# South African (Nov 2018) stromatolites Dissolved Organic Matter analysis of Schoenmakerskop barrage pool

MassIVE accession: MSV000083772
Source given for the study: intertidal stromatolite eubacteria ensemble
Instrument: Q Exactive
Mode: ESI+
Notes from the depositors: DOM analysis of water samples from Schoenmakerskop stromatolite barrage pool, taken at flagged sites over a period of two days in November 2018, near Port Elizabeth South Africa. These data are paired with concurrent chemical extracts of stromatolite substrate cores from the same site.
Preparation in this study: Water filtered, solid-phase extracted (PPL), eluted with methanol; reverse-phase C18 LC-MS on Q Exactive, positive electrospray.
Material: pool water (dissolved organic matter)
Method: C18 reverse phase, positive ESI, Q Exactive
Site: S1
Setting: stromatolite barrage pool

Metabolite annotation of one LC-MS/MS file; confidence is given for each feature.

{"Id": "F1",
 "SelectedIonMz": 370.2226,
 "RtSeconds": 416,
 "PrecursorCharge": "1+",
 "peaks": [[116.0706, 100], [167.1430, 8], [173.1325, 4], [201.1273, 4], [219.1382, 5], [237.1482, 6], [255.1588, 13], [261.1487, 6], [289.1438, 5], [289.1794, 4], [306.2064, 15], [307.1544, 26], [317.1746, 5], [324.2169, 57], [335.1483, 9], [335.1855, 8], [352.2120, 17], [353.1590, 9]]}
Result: Composition C19H32NO6+; not identified further. Likely class: Carboxylic acids and derivatives.

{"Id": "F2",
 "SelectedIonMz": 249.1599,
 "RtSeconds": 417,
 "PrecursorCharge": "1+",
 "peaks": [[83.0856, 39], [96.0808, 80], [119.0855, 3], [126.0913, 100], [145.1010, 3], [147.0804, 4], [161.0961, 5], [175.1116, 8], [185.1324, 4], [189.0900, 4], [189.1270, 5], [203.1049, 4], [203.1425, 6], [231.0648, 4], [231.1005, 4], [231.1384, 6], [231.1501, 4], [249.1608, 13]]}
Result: Ion formula probably C14H21N2O2+.

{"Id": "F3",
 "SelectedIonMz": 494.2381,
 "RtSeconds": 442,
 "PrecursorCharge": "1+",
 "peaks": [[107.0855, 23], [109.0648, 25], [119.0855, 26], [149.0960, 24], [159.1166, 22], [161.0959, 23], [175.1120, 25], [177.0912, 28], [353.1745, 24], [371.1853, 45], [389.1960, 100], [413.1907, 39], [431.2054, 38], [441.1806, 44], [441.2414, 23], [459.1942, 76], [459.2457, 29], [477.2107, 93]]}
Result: Ion C25H36NO9+, likely [M+NH4]+ of C25H32O9; structure open.

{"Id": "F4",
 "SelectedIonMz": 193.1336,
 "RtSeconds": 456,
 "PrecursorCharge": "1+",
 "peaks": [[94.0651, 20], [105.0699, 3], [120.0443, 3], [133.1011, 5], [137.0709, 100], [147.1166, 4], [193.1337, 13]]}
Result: Fragment formulas: 137.0709 C7H9N2O+, 133.1011 C10H13+, 94.0651 C6H8N+. Ion C11H17N2O+, likely [M+H]+ of C11H16N2O; structure open. Likely class: Benzene and substituted derivatives.

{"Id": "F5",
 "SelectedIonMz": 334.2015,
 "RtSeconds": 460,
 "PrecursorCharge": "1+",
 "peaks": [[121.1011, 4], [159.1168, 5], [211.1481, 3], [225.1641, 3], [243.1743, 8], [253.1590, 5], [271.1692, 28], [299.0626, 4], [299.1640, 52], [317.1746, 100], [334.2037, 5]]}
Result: Peaks explained: 317.1746 C19H25O4+, 299.1640 C19H23O3+, 271.1692 C18H23O2+. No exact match. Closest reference: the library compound, CC1=CC(=O)CC2C1CCC(C)C21COC(c2ccoc2)C1=O ([M+NH4]+ 332.1856), shifted by +2.0157 (+H2). So [M+NH4]+ of C19H24O4. Suggests two more hydrogens (a reduced form). The formula is firmer than the structure.

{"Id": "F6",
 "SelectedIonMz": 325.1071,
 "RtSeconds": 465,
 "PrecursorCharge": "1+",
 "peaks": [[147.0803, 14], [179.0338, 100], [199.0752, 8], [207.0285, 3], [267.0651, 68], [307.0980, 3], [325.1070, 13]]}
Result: Assigned ions: 267.0651 C16H11O4+, 199.0752 C13H11O2+, 179.0338 C9H7O4+, 147.0803 C10H11O+. Composition C19H17O5+; not identified further. Likely class: Coumarins and derivatives.

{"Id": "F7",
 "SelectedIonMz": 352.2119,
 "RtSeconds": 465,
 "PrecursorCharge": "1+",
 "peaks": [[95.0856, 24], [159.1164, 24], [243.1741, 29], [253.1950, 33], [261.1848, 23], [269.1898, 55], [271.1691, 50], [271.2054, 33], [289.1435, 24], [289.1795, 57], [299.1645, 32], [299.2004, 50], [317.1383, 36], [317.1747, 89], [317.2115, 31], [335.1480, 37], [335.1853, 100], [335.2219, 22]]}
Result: Peaks explained: 335.1853 C19H27O5+, 317.1747 C19H25O4+, 289.1795 C18H25O3+. Ion C19H30NO5+, likely [M+NH4]+ of C19H26O5; structure open.

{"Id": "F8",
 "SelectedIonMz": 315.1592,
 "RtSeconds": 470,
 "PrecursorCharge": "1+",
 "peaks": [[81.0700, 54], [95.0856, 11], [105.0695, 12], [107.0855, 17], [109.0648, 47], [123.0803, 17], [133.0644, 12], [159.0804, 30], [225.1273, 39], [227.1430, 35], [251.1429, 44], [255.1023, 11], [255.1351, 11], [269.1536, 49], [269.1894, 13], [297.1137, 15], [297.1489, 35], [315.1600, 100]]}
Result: Fragment formulas: 297.1489 C19H21O3+, 269.1536 C18H21O2+, 251.1429 C18H19O+, 225.1273 C16H17O+, 109.0648 C7H9O+, 81.0700 C6H9+. Composition C19H23O4+; not identified further.

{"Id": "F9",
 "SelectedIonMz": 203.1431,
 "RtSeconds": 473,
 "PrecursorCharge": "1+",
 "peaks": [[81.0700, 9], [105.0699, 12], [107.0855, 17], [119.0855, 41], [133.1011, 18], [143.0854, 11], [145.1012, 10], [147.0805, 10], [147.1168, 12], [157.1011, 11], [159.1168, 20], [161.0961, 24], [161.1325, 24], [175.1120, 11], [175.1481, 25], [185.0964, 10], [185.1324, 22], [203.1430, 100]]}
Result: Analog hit: Dihydrojasmonic Acid | CCCCCC1C(=O)CCC1CC(=O)O | [M+H-2H2O]+ | delta +26.0157 | +C2H2. That gives C14H19O+. Reads as C2H2 more (two carbons and a double bond).

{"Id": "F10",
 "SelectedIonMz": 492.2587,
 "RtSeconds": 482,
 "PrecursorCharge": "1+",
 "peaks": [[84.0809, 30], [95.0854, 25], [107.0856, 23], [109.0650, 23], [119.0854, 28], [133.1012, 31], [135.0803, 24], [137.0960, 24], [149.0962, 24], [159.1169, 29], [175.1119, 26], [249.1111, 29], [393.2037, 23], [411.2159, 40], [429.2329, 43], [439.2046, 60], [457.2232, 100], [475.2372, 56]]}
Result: Composition C26H38NO8+; not identified further.

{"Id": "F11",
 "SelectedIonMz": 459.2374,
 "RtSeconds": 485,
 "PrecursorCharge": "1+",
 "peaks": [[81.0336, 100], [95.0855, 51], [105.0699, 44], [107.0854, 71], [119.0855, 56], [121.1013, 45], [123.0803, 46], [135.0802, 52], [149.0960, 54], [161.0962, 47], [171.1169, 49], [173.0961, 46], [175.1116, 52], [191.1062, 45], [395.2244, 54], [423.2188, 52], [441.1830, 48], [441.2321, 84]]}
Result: Composition C26H35O7+; not identified further.

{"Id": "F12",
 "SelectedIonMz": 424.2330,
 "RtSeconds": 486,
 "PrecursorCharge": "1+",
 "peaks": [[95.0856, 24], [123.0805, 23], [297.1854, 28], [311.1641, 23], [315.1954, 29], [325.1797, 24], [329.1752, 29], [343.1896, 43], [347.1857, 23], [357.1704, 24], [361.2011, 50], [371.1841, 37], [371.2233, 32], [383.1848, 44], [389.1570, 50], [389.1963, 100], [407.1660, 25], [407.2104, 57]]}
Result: Ion C22H34NO7+, likely [M+NH4]+ of C22H30O7; structure open.
